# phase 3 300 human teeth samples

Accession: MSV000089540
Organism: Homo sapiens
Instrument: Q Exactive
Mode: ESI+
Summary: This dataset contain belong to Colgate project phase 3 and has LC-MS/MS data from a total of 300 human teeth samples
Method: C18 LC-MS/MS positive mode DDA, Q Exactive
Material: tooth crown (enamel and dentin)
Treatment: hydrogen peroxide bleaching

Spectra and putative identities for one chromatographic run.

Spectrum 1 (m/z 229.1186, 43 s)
major (>50%): 129.103 [C6H13N2O+]
moderate (10-50%): 72.081 [C4H10N+] 115.087 [C5H11N2O+] 116.071 [C5H10NO2+] 70.065 [C4H8N+] 86.097 [C5H12N+] 112.076 [C6H10NO+]
minor (<10%): 183.113 [C9H15N2O2+] 130.106 140.071 [C7H10NO2+]
What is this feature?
C10H17N2O4+; most likely C10H16N2O4 as [M+H]+. No structure assigned. Class: Carboxylic acids and derivatives.

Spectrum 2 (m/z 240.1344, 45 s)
major (>50%): 129.103 [C6H13N2O+] 72.081 [C4H10N+]
moderate (10-50%): 70.066 [C4H8N+] 127.087 [C6H11N2O+] 115.087 [C5H11N2O+] 84.045 [C4H6NO+] 169.061 [C7H9N2O3+] 240.134 [precursor] 105.034 [C7H5O+] 195.113 [C10H15N2O2+]
Identity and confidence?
Composition C11H18N3O3+; not identified further.

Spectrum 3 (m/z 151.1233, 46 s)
major (>50%): 151.123 [precursor]
minor (<10%): 84.081 [C5H10N+] 124.076 134.097 [C9H12N+] 108.081 [C7H10N+] 136.076 95.049 110.060 59.073 109.076 [C6H9N2+]
What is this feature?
Composition C9H15N2+; not identified further.

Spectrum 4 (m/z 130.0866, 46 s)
major (>50%): 70.066 [C4H8N+] 98.060 [C5H8NO+]
moderate (10-50%): 85.065 [C5H9O+] 130.087 [precursor] 55.055 [C4H7+] 71.050 [C4H7O+] 113.030 88.953
minor (<10%): 67.042 97.008
What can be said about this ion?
Composition C6H12NO2+; not identified further.

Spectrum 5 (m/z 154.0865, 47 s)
major (>50%): 138.055 [C7H8NO2+]
moderate (10-50%): 113.071 96.045 [C5H6NO+] 110.060 [C6H8NO+] 154.087 [precursor] 126.092 [C7H12NO+]
minor (<10%): 86.097 84.081 [C5H10N+] 70.066 [C4H8N+] 138.092
Identity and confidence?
Composition C8H12NO2+; not identified further.

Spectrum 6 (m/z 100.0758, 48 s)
major (>50%): 57.070 [C4H9+] 74.097 60.081
moderate (10-50%): 84.081 58.066 [C3H8N+] 60.045 [C2H6NO+] 84.960 85.065 56.965 67.055
What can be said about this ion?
Composition C5H10NO+; not identified further.
Structure candidates, most likely first: Butyl isocyanate, CCCCN=C=O as [M+H]+ (0.15); Cyclopentenone, O=C1C=CCC1 as [M+NH4]+ (0.04); none of these (0.81)

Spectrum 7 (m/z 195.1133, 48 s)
major (>50%): 70.066 [C4H8N+] 195.113 [precursor]
moderate (10-50%): 98.060 [C5H8NO+]
minor (<10%): 177.103 [C10H13N2O+] 134.097 [C9H12N+] 74.060 [C3H8NO+] 179.081 [C9H11N2O2+] 149.107 [C9H13N2+] 178.123 150.055 [C8H8NO2+]
What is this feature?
Composition C10H15N2O2+; not identified further.

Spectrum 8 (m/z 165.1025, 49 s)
major (>50%): 165.103 [precursor]
minor (<10%): 137.072 [C7H9N2O+] 105.034 [C7H5O+] 120.081 [C8H10N+] 137.108 [C8H13N2+] 147.092 [C9H11N2+] 107.049 [C7H7O+] 124.075 [C7H10NO+] 94.029 [C5H4NO+] 138.092 [C8H12NO+]
Identity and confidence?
Composition C9H13N2O+; not identified further.

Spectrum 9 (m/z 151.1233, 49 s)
major (>50%): 86.097 [C5H12N+] 126.092 84.081 [C5H10N+]
moderate (10-50%): 122.097 [C8H12N+] 136.076 111.081 70.066 [C4H8N+] 126.056 93.070 [C7H9+] 112.076
Best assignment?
Composition C9H15N2+; not identified further.

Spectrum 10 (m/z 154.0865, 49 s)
major (>50%): 154.086 [precursor] 126.092 [C7H12NO+]
moderate (10-50%): 138.055 [C7H8NO2+] 86.097 84.081 [C5H10N+] 136.076 [C8H10NO+] 96.044 [C5H6NO+] 113.071 112.076 [C6H10NO+] 70.065 [C4H8N+]
What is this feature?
Composition C8H12NO2+; not identified further.

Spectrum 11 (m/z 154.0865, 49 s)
major (>50%): 86.097 138.055 [C7H8NO2+]
moderate (10-50%): 113.071 138.092 128.119 139.087 96.044 [C5H6NO+]
minor (<10%): 112.076 [C6H10NO+] 110.060 [C6H8NO+] 70.065 [C4H8N+]
What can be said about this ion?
Composition C8H12NO2+; not identified further.

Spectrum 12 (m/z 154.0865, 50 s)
major (>50%): 86.097
moderate (10-50%): 138.055 [C7H8NO2+] 128.118 113.071 139.087 138.091 96.045 [C5H6NO+]
minor (<10%): 70.065 [C4H8N+] 112.076 [C6H10NO+] 96.081 [C6H10N+]
Which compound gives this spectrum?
Composition C8H12NO2+; not identified further.

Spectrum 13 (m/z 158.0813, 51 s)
major (>50%): 112.076 [C6H10NO+]
moderate (10-50%): 106.992 69.034 [C4H5O+] 125.003 128.951 158.082 [precursor] 55.935
minor (<10%): 135.946 97.065 [C6H9O+] 97.008
What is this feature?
Composition C7H12NO3+; not identified further.
Structure candidates, most likely first: 2-aminoheptanedioic acid, NC(CCCCC(=O)O)C(=O)O as [M+H-H2O]+ (0.09); 4-methyl-6-oxopiperidine-2-carboxylic acid, CC1CC(=O)NC(C(=O)O)C1 as [M+H]+ (0.04); none of these (0.87)

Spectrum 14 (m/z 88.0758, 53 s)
major (>50%): 70.066 [C4H8N+] 88.076 [precursor]
moderate (10-50%): 71.049 [C4H7O+]
minor (<10%): 53.039 [C4H5+]
What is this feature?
C4H10NO+; most likely C4H9NO as [M+H]+. No structure assigned.
Structure candidates for C4H9NO [M+H]+, most likely first: 3-aminobut-3-en-2-ol, C=C(N)C(C)O (0.12); 1-aminobut-3-en-1-ol, C=CCC(N)O (0.04); 2-methylazetidin-2-ol, CC1(O)CCN1 (0.04); none of these (0.80)

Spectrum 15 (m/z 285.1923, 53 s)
major (>50%): 70.065 [C4H8N+] 183.150 [C10H19N2O+]
moderate (10-50%): 129.102 86.097 [C5H12N+] 72.081 211.144 [C11H19N2O2+] 173.092 115.087
minor (<10%): 184.153 143.118 [C7H15N2O+]
What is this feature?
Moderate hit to Melanostatin, CC(C)CC(NC(=O)C1CCCN1)C(=O)NCC(N)=O; C13H24N4O3 as [M+H]+. The formula is firmer than the structure.

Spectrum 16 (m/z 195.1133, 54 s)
major (>50%): 195.113 [precursor]
moderate (10-50%): 70.065 [C4H8N+] 163.123
minor (<10%): 112.087 98.060 [C5H8NO+] 149.071 [C8H9N2O+] 177.102 [C10H13N2O+] 164.127 178.086 [C10H12NO2+] 176.107
What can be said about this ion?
C10H15N2O2+; most likely C10H14N2O2 as [M+H]+. No structure assigned.
Structure candidates for C10H14N2O2 [M+H]+, most likely first: O=C1C2CCCN2C(=O)C2CCCN12 (0.47); C=CCC1NC(=O)C2CCCN2C1=O (0.04); O=C1NC2(CCC2)C(=O)N2CCCC12 (0.03); none of these (0.46)

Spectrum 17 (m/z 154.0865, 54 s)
major (>50%): 84.081 [C5H10N+]
moderate (10-50%): 154.087 [precursor] 126.092 [C7H12NO+] 136.076 [C8H10NO+]
minor (<10%): 70.066 [C4H8N+] 112.076 [C6H10NO+] 67.055 [C5H7+] 109.065 [C7H9O+]
What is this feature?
Composition C8H12NO2+; not identified further.

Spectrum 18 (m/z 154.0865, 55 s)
major (>50%): 86.097
moderate (10-50%): 138.092 114.092 98.060 [C5H8NO+] 128.119 97.065 [C6H9O+] 112.076 [C6H10NO+] 110.060 [C6H8NO+] 138.056 [C7H8NO2+] 95.086 [C7H11+]
Annotation?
Composition C8H12NO2+; not identified further.

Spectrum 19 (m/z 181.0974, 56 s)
major (>50%): 84.045 [C4H6NO+] 70.066 [C4H8N+] 111.092 [C6H11N2+] 181.098 [precursor]
moderate (10-50%): 108.045 [C6H6NO+] 163.088 [C9H11N2O+] 164.071 [C9H10NO2+] 136.076 [C8H10NO+] 94.029 [C5H4NO+] 94.065 [C6H8N+]
What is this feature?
Composition C9H13N2O2+; not identified further.

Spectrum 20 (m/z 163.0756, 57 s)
major (>50%): 105.034 [C7H5O+]
moderate (10-50%): 146.060 163.075 [precursor]
minor (<10%): 146.096 135.055 135.092 122.060 91.054 [C7H7+] 84.960 70.065
Which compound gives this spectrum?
Composition C10H11O2+; not identified further. Possibly formed in the source.
